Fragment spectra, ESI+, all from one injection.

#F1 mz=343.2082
1) 163.074 / 100
2) 183.098 / 67 C8H16NaO3+
3) 105.034 / 41 C7H5O+
4) 165.077 / 7
5) 106.039 / 6
6) 164.077 / 5
7) 184.100 / 5
8) 202.125 / 4
9) 228.013 / 4
10) 224.169 / 4
11) 309.160 / 3
12) 158.969 / 3
13) 282.836 / 3
14) 297.119 / 3
Ion formula C16H32NaO6+; adduct and structure open. Eluted at 84 s.

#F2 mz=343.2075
1) 163.075 / 100 C10H11O2+
2) 183.098 / 82 C8H16NaO3+
3) 105.032 / 37
4) 164.079 / 14
5) 184.102 / 8
6) 181.081 / 6 C8H14NaO3+
7) 163.104 / 4
8) 113.057 / 4 C4H10NaO2+
9) 115.961 / 4
10) 182.085 / 4
11) 229.119 / 4
12) 127.078 / 3
13) 143.105 / 3
14) 173.052 / 3
Ion formula C16H32NaO6+; adduct and structure open. Eluted at 85 s.

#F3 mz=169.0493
1) 141.054 / 100 C7H9O3+ (loss of CO)
2) 169.048 / 98 C8H9O4+ precursor
3) 111.006 / 33 C5H3O3+ (loss of C3H6O)
4) 126.030 / 33
5) 109.026 / 32
6) 111.042 / 13 C6H7O2+ (loss of C2H2O2)
7) 109.063 / 12
8) 154.020 / 9
9) 139.032 / 7
10) 144.957 / 7
11) 131.083 / 7
12) 146.999 / 7
13) 116.965 / 6
14) 139.978 / 6
Ion formula C8H9O4+; adduct and structure open. Eluted at 121 s.
Candidates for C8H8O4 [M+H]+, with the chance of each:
  2,6-Dimethoxyquinone, COC1=CC(=O)C=C(OC)C1=O: 0.10
  (4-methoxy-6-oxocyclohexa-1,3-dien-1-yl) formate, COC1=CC=C(OC=O)C(=O)C1: 0.05
  (4-hydroxy-3-methoxyphenyl) formate, COc1cc(OC=O)ccc1O: 0.04
  (3-hydroxy-4-methoxyphenyl) formate, COc1ccc(OC=O)cc1O: 0.03
  not listed: 0.78

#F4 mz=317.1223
1) 209.080 / 100 C11H13O4+
2) 197.080 / 89 C10H13O4+
3) 194.057 / 77
4) 227.090 / 77 C11H15O5+ (loss of C3H6O3)
5) 149.059 / 75 C9H9O2+
6) 263.090 / 56 C14H15O5+ (loss of 3 H2O)
7) 251.089 / 41 C13H15O5+ (loss of CH6O3)
8) 281.101 / 33 C14H17O6+ (loss of 2 H2O)
9) 167.070 / 28 C9H11O3+
10) 105.033 / 20 C7H5O+
11) 182.055 / 19
12) 185.081 / 15 C9H13O4+
13) 221.078 / 15 C12H13O4+ (loss of C2H8O4)
14) 153.054 / 13 C8H9O3+
Ion formula C14H21O8+; adduct and structure open. Possibly formed in the source. Eluted at 135 s.

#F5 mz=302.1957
1) 267.159 / 100 C15H23O4+ (loss of H2O + NH3)
2) 209.116 / 55 C12H17O3+ (loss of C3H11NO2)
3) 249.147 / 43 C15H21O3+ (loss of 2 H2O + NH3)
4) 268.161 / 23
5) 210.119 / 11
6) 250.152 / 10
7) 183.102 / 9 C10H15O3+
8) 251.165 / 9
9) 269.172 / 9
10) 185.119 / 8
11) 197.119 / 8
12) 231.136 / 8 C15H19O2+ (loss of H9NO3)
13) 191.107 / 7 C12H15O2+
14) 232.140 / 7
Ion C15H28NO5+, likely [M+NH4]+ of C15H24O5; structure open. Eluted at 185 s.

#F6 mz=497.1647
1) 151.038 / 100 C8H7O3+
2) 313.090 / 43 C14H17O8+
3) 185.080 / 31 C9H13O4+
4) 295.082 / 26 C14H15O7+
5) 152.042 / 17
6) 169.050 / 16 C8H9O4+
7) 279.137 / 12 C19H19O2+
8) 153.054 / 11 C8H9O3+
9) 314.094 / 9
10) 297.149 / 9 C19H21O3+
11) 275.094 / 8 C8H19O10+
12) 125.058 / 7 C7H9O2+
13) 154.060 / 6
14) 186.082 / 6
Ion C23H29O12+, likely [M+H]+ of C23H28O12; structure open. Eluted at 195 s.
Candidates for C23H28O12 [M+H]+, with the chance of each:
  COc1cc(C(=O)OCC2OC(Oc3cc(OC)c(OC)c(OC)c3)C(O)C(O)C2O)ccc1O: 0.44
  not listed: 0.56

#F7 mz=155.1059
1) 109.101 / 100 C8H13+ (loss of CH2O2)
2) 137.095 / 25 C9H13O+ (loss of H2O)
3) 110.103 / 12
4) 155.108 / 6
5) 119.086 / 5 C9H11+ (loss of 2 H2O)
6) 95.048 / 4 C6H7O+ (loss of C3H8O)
7) 107.085 / 4 C8H11+ (loss of CH4O2)
8) 99.044 / 4
9) 109.063 / 3
10) 113.060 / 3
11) 97.064 / 2
12) 97.079 / 2
13) 99.081 / 2
14) 132.056 / 2
Ion C9H15O2+, likely [M+H]+ of C9H14O2; structure open. Eluted at 254 s.
Candidates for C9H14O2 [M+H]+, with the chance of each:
  2-nonen-4-olide, CCCCCC1C=CC(=O)O1: 0.43
  2-butan-2-yl-2,3-dihydropyran-6-one, CCC(C)C1CC=CC(=O)O1: 0.05
  2-butyl-3-methyl-2H-furan-5-one, CCCCC1OC(=O)C=C1C: 0.03
  not listed: 0.49

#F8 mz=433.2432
1) 415.232 / 100 C21H35O8+ (loss of H2O)
2) 227.128 / 95 C12H19O4+
3) 245.138 / 53 C12H21O5+
4) 397.221 / 37 C21H33O7+ (loss of 2 H2O)
5) 416.235 / 23
6) 228.131 / 9
7) 398.223 / 8
8) 171.101 / 7 C9H15O3+
9) 189.112 / 6 C9H17O4+
10) 246.143 / 6
11) 125.095 / 6 C8H13O+
12) 229.133 / 3
13) 417.238 / 3
14) 107.084 / 2
Ion formula probably C21H37O9+. Eluted at 257 s.

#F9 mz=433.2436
1) 227.127 / 100 C12H19O4+
2) 415.231 / 93 C21H35O8+ (loss of H2O)
3) 245.137 / 51 C12H21O5+
4) 397.221 / 41 C21H33O7+ (loss of 2 H2O)
5) 416.234 / 19
6) 228.131 / 17
7) 189.111 / 11 C9H17O4+
8) 246.139 / 11
9) 398.227 / 10
10) 171.100 / 8 C9H15O3+
11) 241.140 / 5 C13H21O4+
12) 379.223 / 4
13) 417.238 / 4
14) 125.096 / 4
Ion formula probably C21H37O9+. Eluted at 258 s.

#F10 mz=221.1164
1) 105.033 / 100 C7H5O+
2) 163.075 / 68 C10H11O2+ (loss of C3H6O)
3) 164.078 / 13
4) 106.037 / 7
5) 215.020 / 7
6) 107.086 / 6 C8H11+
7) 137.965 / 4
8) 107.036 / 4
9) 173.051 / 4
10) 205.124 / 4
11) 165.109 / 3
12) 171.021 / 3
13) 179.000 / 3
14) 197.009 / 3
Ion formula C13H17O3+; adduct and structure open. Eluted at 317 s.

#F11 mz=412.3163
1) 159.076 / 100 C6H11N2O3+
2) 395.290 / 93 C22H39N2O4+ (loss of NH3)
3) 396.293 / 59
4) 237.220 / 18 C16H29O+
5) 93.069 / 17 C7H9+
6) 160.076 / 15 C10H10NO+
7) 201.150 / 15
8) 113.069 / 14 C5H9N2O+
9) 377.271 / 14
10) 277.216 / 13 C18H29O2+
11) 396.249 / 11
12) 205.137 / 11
13) 296.680 / 11
14) 115.116 / 10
Ion formula C22H42N3O4+; adduct and structure open. Class: Carboxylic acids and derivatives. Eluted at 344 s.

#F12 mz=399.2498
1) 199.071 / 100 C6H16O5P+
2) 299.161 / 68 C12H28O6P+
3) 163.074 / 63 C10H11O2+
4) 399.250 / 36 C18H40O7P+ precursor
5) 105.033 / 15 C7H5O+
6) 300.165 / 13
7) 200.076 / 11
8) 251.233 / 10 C17H31O+
9) 243.099 / 7 C8H20O6P+
10) 225.088 / 7 C8H18O5P+
11) 130.049 / 6
12) 380.285 / 5
13) 233.227 / 5 C17H29+
14) 143.009 / 4 C2H8O5P+
Ion C18H40O7P+, likely [M+H]+ of C18H39O7P; structure open. Eluted at 367 s.
Candidates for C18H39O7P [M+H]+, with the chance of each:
  Tri(butoxyethyl)phosphate, CCCCOC(C)OP(=O)(OC(C)OCCCC)OC(C)OCCCC: 0.40
  tris[1-(2-methylpropoxy)ethyl] phosphate, CC(C)COC(C)OP(=O)(OC(C)OCC(C)C)OC(C)OCC(C)C: 0.08
  not listed: 0.52

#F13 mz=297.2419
1) 279.231 / 100 C18H31O2+ (loss of H2O)
2) 169.122 / 91 C10H17O2+
3) 109.099 / 50 C8H13+
4) 127.111 / 33 C8H15O+
5) 261.221 / 33 C18H29O+ (loss of 2 H2O)
6) 123.117 / 32 C9H15+
7) 251.234 / 28 C17H31O+ (loss of CH2O2)
8) 280.234 / 25
9) 153.126 / 20 C10H17O+
10) 95.084 / 19 C7H11+
11) 209.150 / 18
12) 135.117 / 18 C10H15+
13) 243.210 / 14 C18H27+ (loss of 3 H2O)
14) 257.245 / 13
Ion formula C18H33O3+; adduct and structure open. Eluted at 381 s.

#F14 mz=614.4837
1) 614.483 / 100 C31H68NO10+ precursor
2) 597.457 / 36 C31H65O10+ (loss of NH3)
3) 598.461 / 15
4) 415.251 / 10 C18H39O10+
5) 133.086 / 6 C6H13O3+
6) 177.111 / 5 C8H17O4+
7) 221.137 / 5 C10H21O5+
8) 315.289 / 5 C19H39O3+
9) 416.254 / 4
10) 183.210 / 3 C13H27+
11) 353.221 / 3
12) 599.460 / 3
13) 283.171 / 2
14) 309.191 / 2 C14H29O7+
Ion C31H68NO10+, likely [M+NH4]+ of C31H64O10; structure open. Eluted at 399 s.
Candidates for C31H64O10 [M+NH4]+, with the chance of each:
  CCCCCCCCCCCCCOCCOCCOCCOCCOCCOCCOCCOCCOCCO: 0.30
  CC(C)CCCCCCCCCCOCCOCCOCCOCCOCCOCCOCCOCCOCCO: 0.07
  CCCCCCCCCCC(C)COCCOCCOCCOCCOCCOCCOCCOCCOCCO: 0.06
  not listed: 0.57

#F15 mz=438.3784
1) 421.351 / 100 C23H49O6+ (loss of NH3)
2) 239.148 / 75 C10H23O6+
3) 133.084 / 36
4) 422.353 / 32
5) 177.112 / 16
6) 240.152 / 10
7) 221.139 / 10
8) 423.355 / 8
9) 155.098 / 5
10) 183.210 / 5 C13H27+
11) 271.259 / 5
12) 178.115 / 5
13) 243.148 / 5
14) 199.125 / 4
Ion C23H52NO6+, likely [M+NH4]+ of C23H48O6; structure open. Eluted at 401 s.
Candidates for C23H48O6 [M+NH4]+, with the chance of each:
  2-[2-[2-[2-(2-tridecoxyethoxy)ethoxy]ethoxy]ethoxy]ethanol, CCCCCCCCCCCCCOCCOCCOCCOCCOCCO: 0.37
  CCCCCCCCCCC(C)COCCOCCOCCOCCOCCO (in silico): 0.03
  not listed: 0.60

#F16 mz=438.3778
1) 239.148 / 100 C10H23O6+
2) 421.352 / 99 C23H49O6+ (loss of NH3)
3) 422.355 / 35
4) 133.086 / 24
5) 177.111 / 14
6) 240.151 / 12
7) 183.211 / 8 C13H27+
8) 127.144 / 7
9) 271.262 / 7
10) 195.123 / 6 C8H19O5+
11) 134.087 / 5
12) 221.137 / 5
13) 339.291 / 5 C21H39O3+ (loss of C2H13NO3)
14) 438.380 / 4 C23H52NO6+ precursor
Ion C23H52NO6+, likely [M+NH4]+ of C23H48O6; structure open. Class: Organooxygen compounds. Eluted at 403 s.
Candidates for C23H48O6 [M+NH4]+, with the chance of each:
  2-[2-[2-[2-(2-tridecoxyethoxy)ethoxy]ethoxy]ethoxy]ethanol, CCCCCCCCCCCCCOCCOCCOCCOCCOCCO: 0.37
  CCCCCCCCCCC(C)COCCOCCOCCOCCOCCO (in silico): 0.03
  not listed: 0.60

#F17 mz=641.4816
1) 325.197 / 100
2) 337.104 / 81
3) 641.483 / 57 C33H69O11+ precursor
4) 177.110 / 38 C8H17O4+
5) 459.280 / 24 C20H43O11+
6) 338.109 / 23
7) 315.288 / 21 C19H39O3+
8) 133.084 / 20 C6H13O3+
9) 221.138 / 17 C10H21O5+
10) 271.259 / 16 C17H35O2+
11) 326.198 / 13
12) 460.281 / 10
13) 341.173 / 10
14) 623.430 / 8
Ion C33H69O11+, likely [M+H]+ of C33H68O11; structure open. Eluted at 404 s.
Candidates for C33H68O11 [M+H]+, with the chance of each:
  C13-Alcohol-10-ethoxylate, CCCCCCCCCCCCCOCCOCCOCCOCCOCCOCCOCCOCCOCCOCCO: 0.23
  CC(C)CCCCCCCCCCOCCOCCOCCOCCOCCOCCOCCOCCOCCOCCO: 0.07
  not listed: 0.70

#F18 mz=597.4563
1) 597.454 / 100 C31H65O10+ precursor
2) 133.085 / 72 C6H13O3+
3) 415.253 / 63 C18H39O10+
4) 221.136 / 42 C10H21O5+
5) 177.112 / 25 C8H17O4+
6) 271.262 / 24 C17H35O2+
7) 265.166 / 20 C12H25O6+
8) 371.230 / 19
9) 183.213 / 18
10) 315.289 / 18 C19H39O3+
11) 309.188 / 15 C14H29O7+
12) 227.235 / 14 C15H31O+
13) 117.093 / 13
14) 553.450 / 12
Ion C31H65O10+, likely [M+H]+ of C31H64O10; structure open. Class: Organooxygen compounds. Eluted at 405 s.
Candidates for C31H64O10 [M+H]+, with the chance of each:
  CCCCCCCCCCCCCOCCOCCOCCOCCOCCOCCOCCOCCOCCO: 0.16
  CC(C)CCCCCCCCCCOCCOCCOCCOCCOCCOCCOCCOCCOCCO: 0.05
  not listed: 0.79

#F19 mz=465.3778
1) 283.174 / 100 C12H27O7+
2) 465.375 / 50 C25H53O7+ precursor
3) 133.085 / 49
4) 177.110 / 38
5) 284.179 / 16
6) 195.122 / 11 C8H19O5+
7) 183.209 / 10 C13H27+
8) 239.145 / 9 C10H23O6+
9) 315.292 / 9
10) 134.091 / 8
11) 144.075 / 8
12) 271.261 / 7 C17H35O2+
13) 227.237 / 7 C15H31O+
14) 178.111 / 7
Ion C25H53O7+, likely [M+H]+ of C25H52O7; structure open. Eluted at 406 s.
Candidates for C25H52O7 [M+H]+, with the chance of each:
  CCCCCCCCCCCCCOCCOCCOCCOCCOCCOCCO: 0.21
  CC(C)CCCCCCCCCCOCCOCCOCCOCCOCCOCCO: 0.12
  not listed: 0.67

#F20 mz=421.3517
1) 239.148 / 100 C10H23O6+
2) 133.085 / 50
3) 177.111 / 24
4) 421.350 / 24 C23H49O6+ precursor
5) 240.152 / 11
6) 271.265 / 8
7) 144.079 / 8
8) 134.089 / 6
9) 221.140 / 6
10) 113.134 / 5
11) 195.122 / 5 C8H19O5+
12) 377.333 / 5
13) 151.096 / 5 C6H15O4+
14) 419.321 / 5
Ion C23H49O6+, likely [M+H]+ of C23H48O6; structure open. Eluted at 407 s.
Candidates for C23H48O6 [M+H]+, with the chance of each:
  2-[2-[2-[2-(2-tridecoxyethoxy)ethoxy]ethoxy]ethoxy]ethanol, CCCCCCCCCCCCCOCCOCCOCCOCCOCCO: 0.15
  CC(C)CCCCCCCCCCOCCOCCOCCOCCOCCO: 0.04
  not listed: 0.81

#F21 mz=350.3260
1) 151.096 / 100 C6H15O4+
2) 333.298 / 42 C19H41O4+ (loss of NH3)
3) 133.085 / 18
4) 152.099 / 13
5) 334.302 / 11
6) 127.147 / 10 C9H19+
7) 183.210 / 5 C13H27+
8) 113.133 / 5 C8H17+
9) 107.068 / 4 C4H11O3+
10) 335.303 / 4
11) 271.261 / 4
12) 112.120 / 3
13) 262.148 / 3
14) 115.088 / 3
Ion C19H44NO4+, likely [M+NH4]+ of C19H40O4; structure open. Eluted at 408 s.
Candidates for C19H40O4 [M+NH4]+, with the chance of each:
  2-[2-(2-tridecoxyethoxy)ethoxy]ethanol, CCCCCCCCCCCCCOCCOCCOCCO: 0.10
  2-[2-[2-(11-methyldodecoxy)ethoxy]ethoxy]ethanol, CC(C)CCCCCCCCCCOCCOCCOCCO: 0.04
  not listed: 0.86

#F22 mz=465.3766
1) 283.174 / 100 C12H27O7+
2) 133.085 / 69
3) 177.111 / 33
4) 239.147 / 22 C10H23O6+
5) 221.135 / 20 C10H21O5+
6) 284.175 / 20
7) 465.379 / 18 C25H53O7+ precursor
8) 421.353 / 11 C23H49O6+ (loss of C2H4O)
9) 113.133 / 9 C8H17+
10) 463.293 / 8
11) 152.106 / 8
12) 183.210 / 8 C13H27+
13) 271.265 / 8
14) 431.304 / 8
Ion C25H53O7+, likely [M+H]+ of C25H52O7; structure open. Class: Organooxygen compounds. Eluted at 414 s.
Candidates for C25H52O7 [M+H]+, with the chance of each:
  CCCCCCCCCCCCCOCCOCCOCCOCCOCCOCCO: 0.21
  CC(C)CCCCCCCCCCOCCOCCOCCOCCOCCOCCO: 0.12
  not listed: 0.67

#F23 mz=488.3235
1) 391.340 / 100 C22H47O5+ (loss of H3NO3S)
2) 392.343 / 27
3) 195.124 / 23
4) 393.355 / 12
5) 408.368 / 8
6) 133.088 / 5
7) 177.109 / 4
8) 411.256 / 4
9) 149.096 / 4
10) 408.134 / 4
11) 187.096 / 4
12) 127.112 / 4
13) 247.162 / 4
14) 285.279 / 4
Ion formula C22H50NO8S+; adduct and structure open. Eluted at 442 s.

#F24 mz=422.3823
1) 405.356 / 100 C23H49O5+ (loss of NH3)
2) 195.122 / 33 C8H19O5+
3) 133.084 / 25
4) 406.358 / 12
5) 177.111 / 6
6) 171.137 / 5 C10H19O2+
7) 131.092 / 5
8) 292.269 / 5
9) 149.103 / 4
10) 361.335 / 4
11) 255.267 / 4
12) 299.290 / 4
13) 137.096 / 4
14) 127.145 / 4
Ion C23H52NO5+, likely [M+NH4]+ of C23H48O5; structure open. Class: Organooxygen compounds. Eluted at 464 s.
Candidates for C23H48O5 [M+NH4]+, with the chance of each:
  2-[2-[2-(2-pentadecoxyethoxy)ethoxy]ethoxy]ethanol, CCCCCCCCCCCCCCCOCCOCCOCCOCCO: 0.46
  CC(C)CCCC(C)CCCC(C)CCOCCOCCOCCOCCO: 0.03
  not listed: 0.51

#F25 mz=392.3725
1) 151.096 / 100 C6H15O4+
2) 375.346 / 54 C22H47O4+ (loss of NH3)
3) 133.085 / 21
4) 376.349 / 15
5) 313.309 / 4 C20H41O2+ (loss of C2H9NO2)
6) 152.099 / 4
7) 377.352 / 2
8) 127.147 / 2
9) 155.178 / 2
10) 169.195 / 2
11) 107.070 / 2
12) 225.258 / 1
13) 141.165 / 1
14) 269.283 / 1
Ion C22H50NO4+, likely [M+NH4]+ of C22H46O4; structure open. Eluted at 484 s.
Candidates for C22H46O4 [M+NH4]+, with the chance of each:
  2-[2-(2-hexadecoxyethoxy)ethoxy]ethanol, CCCCCCCCCCCCCCCCOCCOCCOCCO: 0.29
  2-[2-[2-(2-hexyldecoxy)ethoxy]ethoxy]ethanol, CCCCCCCCC(CCCCCC)COCCOCCOCCO: 0.12
  not listed: 0.59

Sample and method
Sample origin: Homo sapiens
MS platform: maXis
Material: skin swab
Project: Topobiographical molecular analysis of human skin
